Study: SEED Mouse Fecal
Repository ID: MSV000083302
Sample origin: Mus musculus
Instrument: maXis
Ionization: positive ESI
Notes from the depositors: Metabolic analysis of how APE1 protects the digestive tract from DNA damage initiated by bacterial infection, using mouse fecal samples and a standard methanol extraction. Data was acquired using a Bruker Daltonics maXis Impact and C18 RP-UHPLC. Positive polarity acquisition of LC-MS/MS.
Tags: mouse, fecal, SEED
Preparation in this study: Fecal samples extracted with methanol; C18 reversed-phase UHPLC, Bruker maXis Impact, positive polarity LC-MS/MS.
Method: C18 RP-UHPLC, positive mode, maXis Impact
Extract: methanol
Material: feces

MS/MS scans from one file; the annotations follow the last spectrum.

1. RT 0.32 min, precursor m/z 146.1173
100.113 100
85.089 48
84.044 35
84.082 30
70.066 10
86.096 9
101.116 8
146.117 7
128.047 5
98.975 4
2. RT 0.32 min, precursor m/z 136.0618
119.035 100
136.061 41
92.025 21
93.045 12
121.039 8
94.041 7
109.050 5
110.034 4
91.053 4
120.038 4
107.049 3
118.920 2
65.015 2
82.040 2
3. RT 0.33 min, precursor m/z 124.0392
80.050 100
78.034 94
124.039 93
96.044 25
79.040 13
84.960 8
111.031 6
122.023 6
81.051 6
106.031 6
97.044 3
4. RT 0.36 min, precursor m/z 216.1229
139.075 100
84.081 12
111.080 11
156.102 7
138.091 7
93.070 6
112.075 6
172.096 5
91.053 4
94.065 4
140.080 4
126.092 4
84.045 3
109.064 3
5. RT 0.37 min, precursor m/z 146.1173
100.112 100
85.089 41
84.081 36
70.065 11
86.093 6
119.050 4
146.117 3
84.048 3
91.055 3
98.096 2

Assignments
1 (146.1173): Ion formula C7H16NO2+; adduct and structure open. Confidence 1.00.
Peaks:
  146.117: C7H16NO2+ precursor
  100.113: C6H14N+ loss of CH2O2
  86.096: C5H12N+ loss of C2H4O2
  84.082: C5H10N+ loss of C2H6O2
  84.044: C4H6NO+ loss of C3H10O
2 (136.0618): Ion formula C5H6N5+; adduct and structure open. Likely class: Imidazopyrimidines.
Peaks:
  136.061: C5H6N5+ precursor
  119.035: C5H3N4+ loss of NH3
  109.050: C4H5N4+ loss of HCN
  94.041: C4H4N3+ loss of CH2N2
  92.025: C4H2N3+ loss of CH4N2
3 (124.0392): nicotinic acid, C6H5NO2, [M+H]+, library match (level 2). SMILES O=C(O)c1cccnc1. Class: Organoheterocyclic compounds / Pyridines and derivatives.
Peaks:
  124.039: C6H6NO2+ precursor
  96.044: C5H6NO+ loss of CO
  80.050: C5H6N+ loss of CO2
  78.034: C5H4N+ loss of CH2O2
4 (216.1229): Ion formula C10H18NO4+; adduct and structure open. Confidence 0.98.
Peaks:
  172.096: C8H14NO3+ loss of C2H4O
  156.102: C8H14NO2+ loss of C2H4O2
  139.075: C8H11O2+ loss of C2H7NO2
  138.091: C8H12NO+ loss of C2H6O3
  112.075: C6H10NO+
  111.080: C7H11O+
  94.065: C6H8N+
  93.070: C7H9+
  84.081: C5H10N+
5 (146.1173): Ion formula C7H16NO2+; adduct and structure open. Likely class: Carboxylic acids and derivatives. Confidence 1.00.
Peaks:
  146.117: C7H16NO2+ precursor
  100.112: C6H14N+ loss of CH2O2
  84.081: C5H10N+ loss of C2H6O2
  70.065: C4H8N+ loss of C3H8O2
